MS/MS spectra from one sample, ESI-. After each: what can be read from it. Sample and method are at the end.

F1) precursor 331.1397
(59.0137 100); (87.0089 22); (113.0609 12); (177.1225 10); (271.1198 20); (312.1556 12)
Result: Composition C15H23O8-; not identified further. Estimated probability 0.99. RT 1047 s. Energy setting: 30.
Fragment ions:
m/z 113.0609 C6H9O2-
m/z 87.0089 C3H3O3-
m/z 59.0137 C2H3O2-

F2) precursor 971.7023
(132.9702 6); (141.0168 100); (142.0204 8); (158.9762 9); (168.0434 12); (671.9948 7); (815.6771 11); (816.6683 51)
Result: Unknown. RT 1048 s. Energy setting: 30.

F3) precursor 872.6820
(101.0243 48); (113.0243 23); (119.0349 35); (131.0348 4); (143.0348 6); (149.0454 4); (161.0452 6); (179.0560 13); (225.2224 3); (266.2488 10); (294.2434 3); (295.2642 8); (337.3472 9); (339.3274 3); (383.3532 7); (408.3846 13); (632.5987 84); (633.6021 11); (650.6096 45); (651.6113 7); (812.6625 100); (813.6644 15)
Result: C49H94NO11-; most likely C47H91NO9 as [M+CH3COO]-. No structure assigned. Estimated probability 0.99. RT 1048 s. Energy setting: 30.
Fragment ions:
m/z 812.6625 C47H90NO9- (C2H4O2 lost)
m/z 650.6096 C41H80NO4-
m/z 632.5987 C41H78NO3-
m/z 408.3846 C26H50NO2-
m/z 383.3532 C24H47O3-
m/z 337.3472 C23H45O-
m/z 295.2642 C19H35O2-
m/z 266.2488 C17H32NO-
m/z 179.0560 C6H11O6-
m/z 161.0452 C6H9O5-
m/z 143.0348 C6H7O4-
m/z 131.0348 C5H7O4-
m/z 119.0349 C4H7O4-
m/z 113.0243 C5H5O3-
m/z 101.0243 C4H5O3-

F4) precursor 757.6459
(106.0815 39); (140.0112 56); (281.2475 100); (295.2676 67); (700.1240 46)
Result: Unassigned. RT 1047 s. Energy setting: 30.

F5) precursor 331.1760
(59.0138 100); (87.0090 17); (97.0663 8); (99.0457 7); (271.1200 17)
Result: Composition C16H27O7-; not identified further. Estimated probability 0.98. RT 1048 s. Energy setting: 30.
Fragment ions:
m/z 99.0457 C5H7O2-
m/z 97.0663 C6H9O-
m/z 87.0090 C3H3O3-
m/z 59.0138 C2H3O2-

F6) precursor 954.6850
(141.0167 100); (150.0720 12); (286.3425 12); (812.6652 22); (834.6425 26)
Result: Unassigned. RT 1048 s. Energy setting: 30.

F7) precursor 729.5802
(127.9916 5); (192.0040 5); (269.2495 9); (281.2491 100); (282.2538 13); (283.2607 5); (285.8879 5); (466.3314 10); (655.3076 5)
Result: No annotation. RT 1049 s. Energy setting: 30.

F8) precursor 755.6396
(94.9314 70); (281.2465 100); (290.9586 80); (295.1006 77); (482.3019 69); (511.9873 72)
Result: No annotation. RT 1046 s. Energy setting: 30.

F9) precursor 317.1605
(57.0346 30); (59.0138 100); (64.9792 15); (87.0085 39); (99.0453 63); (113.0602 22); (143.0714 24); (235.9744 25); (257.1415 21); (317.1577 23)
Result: Composition C15H25O7-; not identified further. Estimated probability 0.92. RT 1048 s. Energy setting: 30.
Fragment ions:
m/z 317.1577 precursor
m/z 143.0714 C7H11O3-
m/z 113.0602 C6H9O2-
m/z 99.0453 C5H7O2-
m/z 87.0085 C3H3O3-
m/z 59.0138 C2H3O2-
m/z 57.0346 C3H5O-

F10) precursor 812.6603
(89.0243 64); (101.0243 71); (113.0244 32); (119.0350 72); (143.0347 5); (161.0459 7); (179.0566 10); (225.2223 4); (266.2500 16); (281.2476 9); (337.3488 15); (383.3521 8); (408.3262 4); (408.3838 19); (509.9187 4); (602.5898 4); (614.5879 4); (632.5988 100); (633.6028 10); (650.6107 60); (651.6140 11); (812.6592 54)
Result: Lipid HexCer 41:1;O3 (C47H91NO9, [M-H]-); chains and positions are not fixed. Estimated probability 0.98. RT 1048 s. Energy setting: 30.
Fragment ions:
m/z 812.6592 precursor
m/z 650.6107 C41H80NO4-
m/z 632.5988 C41H78NO3-
m/z 614.5879 C41H76NO2-
m/z 602.5898 C40H76NO2-
m/z 408.3838 C26H50NO2-
m/z 383.3521 C24H47O3-
m/z 281.2476 C18H33O2-
m/z 179.0566 C6H11O6-
m/z 161.0459 C6H9O5-
m/z 143.0347 C6H7O4-
m/z 119.0350 C4H7O4-
m/z 113.0244 C5H5O3-
m/z 101.0243 C4H5O3-
m/z 89.0243 C3H5O3-

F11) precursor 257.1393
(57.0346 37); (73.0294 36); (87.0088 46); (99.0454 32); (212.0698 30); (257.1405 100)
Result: Composition C13H21O5-; not identified further. Estimated probability 0.97. RT 1049 s. Energy setting: 30.
Fragment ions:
m/z 257.1405 precursor
m/z 99.0454 C5H7O2-
m/z 87.0088 C3H3O3-
m/z 73.0294 C3H5O2-
m/z 57.0346 C3H5O-

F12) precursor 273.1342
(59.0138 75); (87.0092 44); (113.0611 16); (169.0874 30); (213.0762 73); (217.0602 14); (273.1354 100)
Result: Composition C13H21O6-; not identified further. Estimated probability 1.00. RT 1046 s. Energy setting: 30.
Fragment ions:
m/z 273.1354 precursor
m/z 213.0762 C10H13O5- (C3H8O lost)
m/z 169.0874 C9H13O3-
m/z 113.0611 C6H9O2-
m/z 87.0092 C3H3O3-
m/z 59.0138 C2H3O2-

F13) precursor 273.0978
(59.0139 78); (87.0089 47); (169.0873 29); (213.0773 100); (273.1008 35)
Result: Composition C12H17O7-; not identified further. Estimated probability 0.99. RT 1048 s. Energy setting: 30.
Fragment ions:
m/z 273.1008 precursor
m/z 213.0773 C10H13O5- (C2H4O2 lost)
m/z 169.0873 C9H13O3-
m/z 87.0089 C3H3O3-
m/z 59.0139 C2H3O2-

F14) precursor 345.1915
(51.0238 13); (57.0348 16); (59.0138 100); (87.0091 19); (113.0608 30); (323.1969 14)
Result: Composition C17H29O7-; not identified further. Estimated probability 0.98. RT 1047 s. Energy setting: 30.
Fragment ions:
m/z 113.0608 C6H9O2-
m/z 87.0091 C3H3O3-
m/z 59.0138 C2H3O2-
m/z 57.0348 C3H5O-
m/z 51.0238 C4H3-

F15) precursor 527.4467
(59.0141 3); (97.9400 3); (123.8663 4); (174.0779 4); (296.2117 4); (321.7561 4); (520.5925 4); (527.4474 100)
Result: Not annotated. RT 1049 s. Energy setting: 30.

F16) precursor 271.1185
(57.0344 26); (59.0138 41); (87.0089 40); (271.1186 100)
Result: Composition C13H19O6-; not identified further. Estimated probability 0.99. RT 1047 s. Energy setting: 30.
Fragment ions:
m/z 271.1186 precursor
m/z 87.0089 C3H3O3-
m/z 59.0138 C2H3O2-
m/z 57.0344 C3H5O-

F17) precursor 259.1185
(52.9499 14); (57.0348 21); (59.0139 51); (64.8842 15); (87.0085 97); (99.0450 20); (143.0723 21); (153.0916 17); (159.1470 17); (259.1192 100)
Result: Composition C12H19O6-; not identified further. Estimated probability 1.00. RT 1048 s. Energy setting: 30.
Fragment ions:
m/z 259.1192 precursor
m/z 153.0916 C9H13O2-
m/z 143.0723 C7H11O3-
m/z 99.0450 C5H7O2-
m/z 87.0085 C3H3O3-
m/z 59.0139 C2H3O2-
m/z 57.0348 C3H5O-

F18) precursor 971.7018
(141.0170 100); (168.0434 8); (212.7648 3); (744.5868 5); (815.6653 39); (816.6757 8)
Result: Unknown. RT 1047 s. Energy setting: 30.

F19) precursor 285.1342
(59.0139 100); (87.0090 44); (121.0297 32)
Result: Composition C14H21O6-; not identified further. Estimated probability 0.99. RT 1047 s. Energy setting: 30.
Fragment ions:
m/z 121.0297 C7H5O2-
m/z 87.0090 C3H3O3-
m/z 59.0139 C2H3O2-

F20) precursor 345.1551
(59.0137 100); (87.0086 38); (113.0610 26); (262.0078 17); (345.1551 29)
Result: Composition C16H25O8-; not identified further. Estimated probability 0.98. RT 1049 s. Energy setting: 30.
Fragment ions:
m/z 345.1551 precursor
m/z 113.0610 C6H9O2-
m/z 87.0086 C3H3O3-
m/z 59.0137 C2H3O2-

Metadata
Organism or sample type: Caenorhabditis elegans
Acquired on: Thermo Orbitrap ID-X Tribrid
Study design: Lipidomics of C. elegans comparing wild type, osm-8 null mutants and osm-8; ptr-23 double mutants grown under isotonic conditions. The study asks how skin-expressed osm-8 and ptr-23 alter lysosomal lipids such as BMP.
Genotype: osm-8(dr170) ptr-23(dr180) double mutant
Material: whole worms (day 1 adults)
Method: negative mode lipidomics, C18
Time: day 1 adult
Medium: NGM plates with OP50, 51 mM NaCl
Project: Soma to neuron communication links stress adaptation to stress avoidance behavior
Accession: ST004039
